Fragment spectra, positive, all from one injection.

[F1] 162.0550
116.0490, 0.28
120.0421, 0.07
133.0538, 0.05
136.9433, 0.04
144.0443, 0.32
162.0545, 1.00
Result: The ion is C9H8NO2+. Possibly formed in the source. Estimated probability 1.00. Retention 66 s.
Peak formulas, by exact mass: 162.0545: precursor | 144.0443: C9H6NO+ loss of H2O | 116.0490: C8H6N+ loss of CH2O2

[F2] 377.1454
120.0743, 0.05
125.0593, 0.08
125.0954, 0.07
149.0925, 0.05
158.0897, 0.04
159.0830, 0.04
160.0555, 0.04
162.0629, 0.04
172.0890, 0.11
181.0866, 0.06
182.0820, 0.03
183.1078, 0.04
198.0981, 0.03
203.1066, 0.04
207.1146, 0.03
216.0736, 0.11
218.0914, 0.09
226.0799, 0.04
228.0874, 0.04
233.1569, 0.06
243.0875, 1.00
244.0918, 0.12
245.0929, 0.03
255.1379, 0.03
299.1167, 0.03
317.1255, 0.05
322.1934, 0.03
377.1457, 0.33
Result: Riboflavin, Cc1cc2nc3c(=O)[nH]c(=O)nc-3n(CC(O)C(O)C(O)CO)c2cc1C or a close isomer (C17H20N4O6, [M+H]+). Class: Pteridines and derivatives. Estimated probability 0.95. Retention 160 s.
Peak formulas, by exact mass: 377.1457: precursor | 243.0875: C12H11N4O2+ | 218.0914: C11H12N3O2+ | 216.0736: C8H12N2O5+• | 181.0866: C10H13O3+ | 172.0890: C12H12O+• | 149.0925: C5H13N2O3+ | 125.0954: C8H13O+ | 125.0593: C7H9O2+
Candidates for C17H20N4O6 [M+H]+, with the chance of each: Riboflavin, Cc1cc2nc3c(=O)[nH]c(=O)nc-3n(CC(O)C(O)C(O)CO)c2cc1C, p=0.46 | Cc1cc2nc(-c3nnco3)c(=O)n(CC(O)C(O)C(O)CO)c2cc1C, p=0.12 | Cc1cccc2c1nc1c(=O)n(C)c(=O)nc-1n2CC(O)C(O)C(O)CO, p=0.08 | Cc1cc2nc3[nH]c(=O)n(CC(O)C(O)C(O)CO)c(=O)c3nc2cc1C, p=0.08 | other, p=0.26

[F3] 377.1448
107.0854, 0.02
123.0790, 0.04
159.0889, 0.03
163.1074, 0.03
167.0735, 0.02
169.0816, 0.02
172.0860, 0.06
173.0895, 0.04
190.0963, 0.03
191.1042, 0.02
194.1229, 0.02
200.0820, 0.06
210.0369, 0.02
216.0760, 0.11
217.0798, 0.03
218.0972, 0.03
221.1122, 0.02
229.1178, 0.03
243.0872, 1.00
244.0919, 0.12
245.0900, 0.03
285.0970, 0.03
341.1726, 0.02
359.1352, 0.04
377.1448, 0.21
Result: Level 3: C17H20N4O6 | [M+H]+ | Riboflavin or isomer | Cc1cc2nc3c(=O)[nH]c(=O)nc-3n(CC(O)C(O)C(O)CO)c2cc1C. Belongs to Organoheterocyclic compounds > Pteridines and derivatives. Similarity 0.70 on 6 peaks. Retention 162 s.
Peak formulas, by exact mass: 377.1448: precursor | 359.1352: C17H19N4O5+ loss of H2O | 218.0972: C16H12N+ | 216.0760: C11H10N3O2+ | 200.0820: C11H10N3O+ | 172.0860: C10H10N3+

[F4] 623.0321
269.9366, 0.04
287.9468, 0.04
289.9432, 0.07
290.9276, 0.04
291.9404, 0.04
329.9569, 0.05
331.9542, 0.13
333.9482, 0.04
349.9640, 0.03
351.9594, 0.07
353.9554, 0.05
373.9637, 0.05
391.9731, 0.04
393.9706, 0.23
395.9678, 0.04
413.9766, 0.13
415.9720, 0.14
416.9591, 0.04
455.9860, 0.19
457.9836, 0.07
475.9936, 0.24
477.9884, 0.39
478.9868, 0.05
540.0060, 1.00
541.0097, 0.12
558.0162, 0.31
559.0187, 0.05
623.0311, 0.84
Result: No confident match or formula. Retention 226 s.

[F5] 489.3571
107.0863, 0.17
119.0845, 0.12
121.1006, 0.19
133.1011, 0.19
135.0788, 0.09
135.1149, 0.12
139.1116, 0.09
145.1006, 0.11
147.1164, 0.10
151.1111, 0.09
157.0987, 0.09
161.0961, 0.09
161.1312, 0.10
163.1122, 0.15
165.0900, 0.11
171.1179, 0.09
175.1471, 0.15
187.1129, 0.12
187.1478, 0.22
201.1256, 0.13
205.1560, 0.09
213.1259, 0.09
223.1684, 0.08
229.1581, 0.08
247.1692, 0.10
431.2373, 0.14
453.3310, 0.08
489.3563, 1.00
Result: The ion is C30H49O5+. Estimated probability 0.99. Retention 246 s.
Peak formulas, by exact mass: 489.3563: precursor | 247.1692: C16H23O2+ | 229.1581: C16H21O+ | 223.1684: C14H23O2+ | 187.1478: C14H19+ | 175.1471: C13H19+ | 165.0900: C10H13O2+ | 163.1122: C11H15O+ | 161.0961: C11H13O+ | 151.1111: C10H15O+ | 147.1164: C11H15+ | 145.1006: C11H13+ | 139.1116: C9H15O+ | 133.1011: C10H13+ | 121.1006: C9H13+ | 119.0845: C9H11+ | 107.0863: C8H11+
Candidates for C30H48O5 [M+H]+, with the chance of each: euscaphic acid, CC1CCC2(C(=O)O)CCC3(C)C(=CCC4C5(C)CC(O)C(O)C(C)(C)C5CCC43C)C2C1(C)O, p=0.35 | other, p=0.65

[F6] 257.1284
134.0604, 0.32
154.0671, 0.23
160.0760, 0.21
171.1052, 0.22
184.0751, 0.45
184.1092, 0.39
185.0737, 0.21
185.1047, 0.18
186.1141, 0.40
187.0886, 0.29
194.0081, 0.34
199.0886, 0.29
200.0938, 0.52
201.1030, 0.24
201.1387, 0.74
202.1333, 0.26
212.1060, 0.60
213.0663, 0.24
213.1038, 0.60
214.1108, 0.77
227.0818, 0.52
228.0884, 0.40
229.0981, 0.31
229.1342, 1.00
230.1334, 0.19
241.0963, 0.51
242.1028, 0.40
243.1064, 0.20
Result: The ion is best explained as C15H17N2O2+. Retention 254 s.
Peak formulas, by exact mass: 241.0963: C14H13N2O2+ loss of CH4 | 229.1342: C14H17N2O+ loss of CO | 229.0981: C13H13N2O2+ loss of C2H4 | 228.0884: C13H12N2O2+• | 227.0818: C13H11N2O2+ loss of C2H6 | 214.1108: C13H14N2O+• | 213.0663: C12H9N2O2+ loss of C3H8 | 212.1060: C14H14NO+ loss of CH3NO | 201.1387: C13H17N2+ loss of C2O2 | 201.1030: C12H13N2O+ loss of C3H4O | 200.0938: C12H12N2O+• | 186.1141: C12H14N2+• | 184.0751: C12H10NO+ loss of C3H7NO | 160.0760: C10H10NO+ loss of C5H7NO | 134.0604: C8H8NO+

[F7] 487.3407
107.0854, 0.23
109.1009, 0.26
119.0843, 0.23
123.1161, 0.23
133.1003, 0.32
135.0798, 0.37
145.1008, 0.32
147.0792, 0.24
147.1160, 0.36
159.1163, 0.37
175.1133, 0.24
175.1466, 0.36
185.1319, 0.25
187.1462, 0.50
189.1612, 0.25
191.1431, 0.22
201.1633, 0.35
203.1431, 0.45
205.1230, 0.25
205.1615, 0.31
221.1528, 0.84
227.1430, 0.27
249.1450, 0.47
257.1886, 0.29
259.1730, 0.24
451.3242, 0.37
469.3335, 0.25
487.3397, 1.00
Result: The ion is C30H47O5+. Estimated probability 1.00. Retention 270 s.
Peak formulas, by exact mass: 487.3397: precursor | 257.1886: C18H25O+ | 227.1430: C16H19O+ | 221.1528: C14H21O2+ | 205.1230: C13H17O2+ | 203.1431: C14H19O+ | 201.1633: C15H21+ | 191.1431: C13H19O+ | 185.1319: C14H17+ | 159.1163: C12H15+ | 147.1160: C11H15+ | 145.1008: C11H13+ | 135.0798: C9H11O+ | 133.1003: C10H13+ | 123.1161: C9H15+ | 109.1009: C8H13+ | 107.0854: C8H11+

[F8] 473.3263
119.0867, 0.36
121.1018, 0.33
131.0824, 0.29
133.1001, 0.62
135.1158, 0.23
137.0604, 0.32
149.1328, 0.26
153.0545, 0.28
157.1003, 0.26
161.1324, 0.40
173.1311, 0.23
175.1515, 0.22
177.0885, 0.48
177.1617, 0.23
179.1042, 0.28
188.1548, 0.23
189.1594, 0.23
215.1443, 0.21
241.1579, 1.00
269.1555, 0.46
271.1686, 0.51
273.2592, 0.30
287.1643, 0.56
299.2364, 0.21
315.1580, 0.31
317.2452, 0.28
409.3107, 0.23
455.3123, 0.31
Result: The ion is C29H45O5+. Estimated probability 0.96. Retention 329 s.
Peak formulas, by exact mass: 409.3107: C28H41O2+ loss of CH2O2 + H2O | 315.1580: C19H23O4+ | 299.2364: C21H31O+ | 287.1643: C18H23O3+ | 271.1686: C18H23O2+ | 241.1579: C17H21O+ | 188.1548: C14H20+• | 161.1324: C12H17+ | 157.1003: C12H13+ | 153.0545: C8H9O3+ | 149.1328: C11H17+ | 137.0604: C8H9O2+ | 135.1158: C10H15+ | 133.1001: C10H13+ | 121.1018: C9H13+
Candidates for C29H44O5 [M+H]+, with the chance of each: CCCCCCCCCCC(=O)OC1C=CC(=O)C2(CC(=O)OC2C=C(C)CCC=C(C)C)C1, p=0.14 | other, p=0.86

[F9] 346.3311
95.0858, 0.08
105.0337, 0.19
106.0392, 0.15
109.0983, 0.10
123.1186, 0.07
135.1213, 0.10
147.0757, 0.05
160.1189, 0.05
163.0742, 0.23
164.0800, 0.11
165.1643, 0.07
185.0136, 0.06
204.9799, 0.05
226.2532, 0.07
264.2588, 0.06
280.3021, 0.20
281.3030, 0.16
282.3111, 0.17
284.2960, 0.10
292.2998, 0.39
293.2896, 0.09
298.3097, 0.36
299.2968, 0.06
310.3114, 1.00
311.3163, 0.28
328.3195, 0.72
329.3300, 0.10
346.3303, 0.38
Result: Likely formula C20H43NO3 ([M+H]+, ion C20H44NO3+). Estimated probability 0.91. Retention 366 s.
Peak formulas, by exact mass: 346.3303: precursor | 328.3195: C20H42NO2+ loss of H2O | 310.3114: C20H40NO+ loss of 2 H2O | 298.3097: C19H40NO+ loss of CH4O2 | 292.2998: C20H38N+ loss of 3 H2O | 284.2960: C18H38NO+ loss of C2H6O2 | 226.2532: C15H32N+ | 165.1643: C12H21+ | 95.0858: C7H11+

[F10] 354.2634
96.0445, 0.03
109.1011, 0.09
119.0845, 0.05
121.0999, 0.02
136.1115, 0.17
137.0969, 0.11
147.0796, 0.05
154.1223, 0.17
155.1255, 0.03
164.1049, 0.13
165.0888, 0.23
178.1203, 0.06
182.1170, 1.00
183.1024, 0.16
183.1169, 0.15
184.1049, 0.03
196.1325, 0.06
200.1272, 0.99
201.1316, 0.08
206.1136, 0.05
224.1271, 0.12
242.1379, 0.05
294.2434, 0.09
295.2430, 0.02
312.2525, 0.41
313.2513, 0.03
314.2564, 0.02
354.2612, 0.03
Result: The ion is C20H36NO4+. Estimated probability 1.00. Retention 366 s.
Peak formulas, by exact mass: 354.2612: precursor | 312.2525: C18H34NO3+ loss of C2H2O | 294.2434: C18H32NO2+ loss of C2H4O2 | 242.1379: C12H20NO4+ | 224.1271: C12H18NO3+ | 200.1272: C10H18NO3+ | 196.1325: C11H18NO2+ | 183.1169: C14H15+ | 183.1024: C10H15O3+ | 182.1170: C10H16NO2+ | 154.1223: C9H16NO+ | 147.0796: C10H11O+ | 137.0969: C9H13O+ | 136.1115: C9H14N+ | 119.0845: C9H11+ | 109.1011: C8H13+

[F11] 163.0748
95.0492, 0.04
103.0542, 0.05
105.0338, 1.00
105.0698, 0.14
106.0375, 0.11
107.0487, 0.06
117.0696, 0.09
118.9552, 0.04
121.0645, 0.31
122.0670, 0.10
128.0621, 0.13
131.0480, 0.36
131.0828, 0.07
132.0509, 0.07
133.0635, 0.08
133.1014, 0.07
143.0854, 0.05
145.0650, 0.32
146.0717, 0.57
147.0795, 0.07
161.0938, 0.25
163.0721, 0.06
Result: The ion is C10H11O2+. Estimated probability 1.00. Retention 373 s.
Peak formulas, by exact mass: 146.0717: C10H10O+• | 145.0650: C10H9O+ loss of H2O | 131.0480: C9H7O+ loss of CH4O | 128.0621: C10H8+• | 121.0645: C8H9O+ loss of C2H2O | 117.0696: C9H9+ loss of CH2O2 | 107.0487: C7H7O+ loss of C3H4O | 105.0698: C8H9+ loss of C2H2O2 | 105.0338: C7H5O+ loss of C3H6O | 103.0542: C8H7+ loss of C2H4O2 | 95.0492: C6H7O+ loss of C4H4O

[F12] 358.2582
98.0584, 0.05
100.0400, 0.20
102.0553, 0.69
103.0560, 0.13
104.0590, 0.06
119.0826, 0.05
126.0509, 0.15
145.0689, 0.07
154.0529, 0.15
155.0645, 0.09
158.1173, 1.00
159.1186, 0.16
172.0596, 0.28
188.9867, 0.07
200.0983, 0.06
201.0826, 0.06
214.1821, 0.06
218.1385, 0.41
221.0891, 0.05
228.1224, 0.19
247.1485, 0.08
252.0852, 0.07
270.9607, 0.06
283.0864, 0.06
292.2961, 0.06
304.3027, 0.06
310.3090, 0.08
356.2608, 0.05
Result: The ion is C19H36NO5+. Estimated probability 0.92. Retention 387 s.
Peak formulas, by exact mass: 228.1224: C11H18NO4+ | 218.1385: C10H20NO4+ | 172.0596: C7H10NO4+ | 158.1173: C8H16NO2+ | 102.0553: C4H8NO2+ | 100.0400: C4H6NO2+

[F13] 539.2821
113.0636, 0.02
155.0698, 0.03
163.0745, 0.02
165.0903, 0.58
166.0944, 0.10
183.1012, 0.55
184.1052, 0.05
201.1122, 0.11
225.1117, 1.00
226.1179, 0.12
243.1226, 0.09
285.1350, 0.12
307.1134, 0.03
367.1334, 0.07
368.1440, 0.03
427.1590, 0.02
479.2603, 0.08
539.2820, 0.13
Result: Likely formula C26H44O10 ([M+Na]+, ion C26H44NaO10+). Class: Carboxylic acids and derivatives. Estimated probability 0.96. Retention 392 s.
Peak formulas, by exact mass: 539.2820: precursor | 479.2603: C24H40NaO8+ loss of C2H4O2 | 243.1226: C12H19O5+ | 225.1117: C12H17O4+ | 201.1122: C10H17O4+ | 183.1012: C10H15O3+ | 165.0903: C10H13O2+

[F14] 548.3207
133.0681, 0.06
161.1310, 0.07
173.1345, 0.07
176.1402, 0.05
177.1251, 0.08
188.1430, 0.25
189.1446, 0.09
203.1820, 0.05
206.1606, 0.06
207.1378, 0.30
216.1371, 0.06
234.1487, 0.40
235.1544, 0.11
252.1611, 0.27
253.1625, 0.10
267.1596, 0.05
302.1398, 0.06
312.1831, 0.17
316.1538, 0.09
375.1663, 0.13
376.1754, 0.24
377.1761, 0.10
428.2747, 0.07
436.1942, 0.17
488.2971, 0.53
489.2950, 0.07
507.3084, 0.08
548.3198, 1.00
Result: Likely formula C28H47NO8 ([M+Na]+, ion C28H47NNaO8+). Class: Carboxylic acids and derivatives. Estimated probability 0.93. Retention 413 s.
Peak formulas, by exact mass: 548.3198: precursor | 488.2971: C26H43NNaO6+ loss of C2H4O2 | 436.1942: C20H31NNaO8+ | 375.1663: C18H26NNaO6+• | 267.1596: C15H23O4+ | 234.1487: C14H20NO2+ | 216.1371: C14H18NO+ | 207.1378: C13H19O2+ | 188.1430: C13H18N+ | 177.1251: C10H18NaO+ | 176.1402: C10H19NNa+

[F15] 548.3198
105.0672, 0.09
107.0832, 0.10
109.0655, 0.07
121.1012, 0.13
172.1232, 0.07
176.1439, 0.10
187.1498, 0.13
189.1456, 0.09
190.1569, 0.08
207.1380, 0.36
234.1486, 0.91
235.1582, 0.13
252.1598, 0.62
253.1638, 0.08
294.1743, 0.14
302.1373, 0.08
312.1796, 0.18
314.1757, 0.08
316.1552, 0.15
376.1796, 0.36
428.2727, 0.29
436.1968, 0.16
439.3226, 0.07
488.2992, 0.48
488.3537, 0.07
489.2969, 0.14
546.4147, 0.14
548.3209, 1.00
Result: Likely formula C28H47NO8 ([M+Na]+, ion C28H47NNaO8+). Class: Carboxylic acids and derivatives. Estimated probability 0.93. Retention 415 s.
Peak formulas, by exact mass: 548.3209: precursor | 312.1796: C16H26NO5+ | 302.1373: C15H21NNaO4+ | 252.1598: C14H22NO3+ | 234.1486: C14H20NO2+ | 207.1380: C13H19O2+ | 190.1569: C11H21NNa+ | 176.1439: C12H18N+ | 121.1012: C9H13+ | 109.0655: C7H9O+

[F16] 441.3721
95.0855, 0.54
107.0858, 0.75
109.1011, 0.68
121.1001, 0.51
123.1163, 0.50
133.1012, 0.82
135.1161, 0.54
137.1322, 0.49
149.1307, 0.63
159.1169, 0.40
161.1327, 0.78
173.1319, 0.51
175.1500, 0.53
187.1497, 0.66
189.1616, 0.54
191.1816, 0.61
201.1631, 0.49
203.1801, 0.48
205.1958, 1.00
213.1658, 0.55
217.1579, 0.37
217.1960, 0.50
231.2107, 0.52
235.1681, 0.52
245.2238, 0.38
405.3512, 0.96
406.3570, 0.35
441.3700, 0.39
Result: The ion is C30H49O2+. Class: Prenol lipids. Estimated probability 1.00. Retention 458 s.
Peak formulas, by exact mass: 441.3700: precursor | 405.3512: C30H45+ loss of 2 H2O | 235.1681: C15H23O2+ | 231.2107: C17H27+ | 217.1579: C15H21O+ | 205.1958: C15H25+ | 203.1801: C15H23+ | 201.1631: C15H21+ | 173.1319: C13H17+ | 161.1327: C12H17+ | 159.1169: C12H15+ | 137.1322: C10H17+ | 135.1161: C10H15+ | 133.1012: C10H13+ | 123.1163: C9H15+ | 121.1001: C9H13+ | 109.1011: C8H13+ | 107.0858: C8H11+ | 95.0855: C7H11+

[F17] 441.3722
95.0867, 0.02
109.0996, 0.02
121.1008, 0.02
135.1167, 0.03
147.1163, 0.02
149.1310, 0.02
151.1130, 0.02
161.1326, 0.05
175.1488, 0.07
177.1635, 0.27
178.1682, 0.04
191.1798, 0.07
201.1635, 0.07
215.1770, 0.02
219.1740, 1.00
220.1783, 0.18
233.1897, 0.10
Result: Likely formula C30H48O2 ([M+H]+, ion C30H49O2+). Estimated probability 0.99. Retention 464 s.
Peak formulas, by exact mass: 233.1897: C16H25O+ | 219.1740: C15H23O+ | 201.1635: C15H21+ | 191.1798: C14H23+ | 177.1635: C13H21+ | 175.1488: C13H19+ | 161.1326: C12H17+

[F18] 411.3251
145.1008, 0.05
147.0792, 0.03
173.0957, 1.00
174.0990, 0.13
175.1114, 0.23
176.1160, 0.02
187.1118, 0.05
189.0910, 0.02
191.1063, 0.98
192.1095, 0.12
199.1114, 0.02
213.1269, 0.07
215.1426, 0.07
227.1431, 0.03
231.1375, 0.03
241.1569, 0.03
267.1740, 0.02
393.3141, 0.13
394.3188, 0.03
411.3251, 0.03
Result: The ion is C28H43O2+. Class: Steroids and steroid derivatives. Estimated probability 1.00. Retention 465 s.
Peak formulas, by exact mass: 411.3251: precursor | 393.3141: C28H41O+ loss of H2O | 215.1426: C15H19O+ | 213.1269: C15H17O+ | 191.1063: C12H15O2+ | 187.1118: C13H15O+ | 175.1114: C12H15O+ | 173.0957: C12H13O+ | 145.1008: C11H13+

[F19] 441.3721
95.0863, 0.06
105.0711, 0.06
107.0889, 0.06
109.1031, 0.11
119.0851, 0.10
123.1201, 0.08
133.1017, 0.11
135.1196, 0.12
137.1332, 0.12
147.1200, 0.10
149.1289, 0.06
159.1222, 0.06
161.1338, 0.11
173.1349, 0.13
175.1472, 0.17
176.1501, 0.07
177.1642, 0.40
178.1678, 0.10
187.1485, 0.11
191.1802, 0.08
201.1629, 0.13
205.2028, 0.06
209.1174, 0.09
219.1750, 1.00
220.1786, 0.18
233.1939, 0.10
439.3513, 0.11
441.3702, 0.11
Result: Likely formula C30H48O2 ([M+H]+, ion C30H49O2+). Estimated probability 0.96. Retention 466 s.
Peak formulas, by exact mass: 441.3702: precursor | 219.1750: C15H23O+ | 201.1629: C15H21+ | 191.1802: C14H23+ | 187.1485: C14H19+ | 177.1642: C13H21+ | 175.1472: C13H19+ | 137.1332: C10H17+ | 133.1017: C10H13+ | 119.0851: C9H11+ | 95.0863: C7H11+

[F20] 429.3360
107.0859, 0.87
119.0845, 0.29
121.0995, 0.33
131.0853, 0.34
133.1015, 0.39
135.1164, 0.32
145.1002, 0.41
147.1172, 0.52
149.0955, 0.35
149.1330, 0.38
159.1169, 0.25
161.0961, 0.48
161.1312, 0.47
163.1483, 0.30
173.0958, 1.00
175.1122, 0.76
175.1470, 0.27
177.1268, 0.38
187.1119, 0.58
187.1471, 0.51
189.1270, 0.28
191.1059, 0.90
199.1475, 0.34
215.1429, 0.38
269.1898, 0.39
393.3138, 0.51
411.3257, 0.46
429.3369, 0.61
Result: Likely formula C28H44O3 ([M+H]+, ion C28H45O3+). Class: Steroids and steroid derivatives. Estimated probability 0.77. Retention 486 s.
Peak formulas, by exact mass: 429.3369: precursor | 411.3257: C28H43O2+ loss of H2O | 393.3138: C28H41O+ loss of 2 H2O | 269.1898: C19H25O+ | 215.1429: C15H19O+ | 199.1475: C15H19+ | 191.1059: C12H15O2+ | 189.1270: C13H17O+ | 187.1471: C14H19+ | 187.1119: C13H15O+ | 177.1268: C12H17O+ | 175.1470: C13H19+ | 175.1122: C12H15O+ | 173.0958: C12H13O+ | 163.1483: C12H19+ | 161.0961: C11H13O+ | 159.1169: C12H15+ | 149.1330: C11H17+ | 149.0955: C10H13O+ | 147.1172: C11H15+ | 145.1002: C11H13+ | 135.1164: C10H15+ | 133.1015: C10H13+ | 131.0853: C10H11+ | 119.0845: C9H11+ | 107.0859: C8H11+
Candidates for C28H44O3 [M+H]+, with the chance of each: Ergosterol peroxide, CC(C)C(C)C=CC(C)C1CCC2C1(C)CCC1C23C=CC2(CC(O)CCC12C)OO3, p=0.30 | CC(C)CC=CC(C)C1CCC2C1(C)CCC1C23C=CC2(CC(C)(O)CCC12C)OO3, p=0.09 | CC(C)C(C)C=CC(C)C1CCC2(C)C1CCC1C3(C)CCC(O)CC34C=CC12OO4, p=0.04 | other, p=0.57

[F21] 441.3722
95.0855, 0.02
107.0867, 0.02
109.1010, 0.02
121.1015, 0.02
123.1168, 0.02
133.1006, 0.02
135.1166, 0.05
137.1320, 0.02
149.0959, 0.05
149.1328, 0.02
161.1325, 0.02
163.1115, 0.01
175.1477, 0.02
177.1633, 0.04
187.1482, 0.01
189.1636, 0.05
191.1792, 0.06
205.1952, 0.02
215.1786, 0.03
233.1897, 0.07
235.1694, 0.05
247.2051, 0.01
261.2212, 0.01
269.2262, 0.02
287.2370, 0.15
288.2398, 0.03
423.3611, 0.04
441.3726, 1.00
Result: Formula C30H48O2, ion [M+H]+. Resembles 11-oxo-alpha-amyrin (CC1CCC2(C)CCC3(C)C(=CC(=O)C4C5(C)CCC(O)C(C)(C)C5CCC43C)C2C1C) but not peak for peak; possibly an isomer. Belongs to Prenol lipids. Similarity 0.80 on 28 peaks. Retention 488 s.
Peak formulas, by exact mass: 441.3726: precursor | 423.3611: C30H47O+ loss of H2O | 287.2370: C20H31O+ | 269.2262: C20H29+ | 247.2051: C17H27O+ | 235.1694: C15H23O2+ | 233.1897: C16H25O+ | 215.1786: C16H23+ | 191.1792: C14H23+ | 189.1636: C14H21+ | 187.1482: C14H19+ | 177.1633: C13H21+ | 175.1477: C13H19+ | 163.1115: C11H15O+ | 161.1325: C12H17+ | 149.1328: C11H17+ | 149.0959: C10H13O+ | 137.1320: C10H17+ | 135.1166: C10H15+ | 133.1006: C10H13+ | 123.1168: C9H15+ | 121.1015: C9H13+ | 109.1010: C8H13+ | 95.0855: C7H11+

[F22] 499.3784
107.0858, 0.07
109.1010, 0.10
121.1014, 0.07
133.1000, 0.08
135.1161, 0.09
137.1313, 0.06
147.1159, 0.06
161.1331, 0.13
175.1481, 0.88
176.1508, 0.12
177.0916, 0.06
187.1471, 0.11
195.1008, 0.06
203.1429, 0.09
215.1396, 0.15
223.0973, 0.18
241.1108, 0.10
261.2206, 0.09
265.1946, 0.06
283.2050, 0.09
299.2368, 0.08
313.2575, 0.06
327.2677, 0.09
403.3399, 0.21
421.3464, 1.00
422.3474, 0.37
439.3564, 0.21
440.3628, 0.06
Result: The ion is C32H51O4+. Estimated probability 1.00. Retention 490 s.
Peak formulas, by exact mass: 439.3564: C30H47O2+ loss of C2H4O2 | 421.3464: C30H45O+ loss of C2H6O3 | 327.2677: C23H35O+ | 299.2368: C21H31O+ | 283.2050: C20H27O+ | 265.1946: C20H25+ | 261.2206: C18H29O+ | 223.0973: C12H15O4+ | 203.1429: C14H19O+ | 195.1008: C11H15O3+ | 187.1471: C14H19+ | 177.0916: C11H13O2+ | 175.1481: C13H19+ | 161.1331: C12H17+ | 147.1159: C11H15+ | 135.1161: C10H15+ | 121.1014: C9H13+ | 109.1010: C8H13+ | 107.0858: C8H11+

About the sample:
Species: Atta texana
Instrument: maXis
Extract: dichloromethane-methanol (2:1)
Setting: fungus garden layer C
Material: fungus garden
Method: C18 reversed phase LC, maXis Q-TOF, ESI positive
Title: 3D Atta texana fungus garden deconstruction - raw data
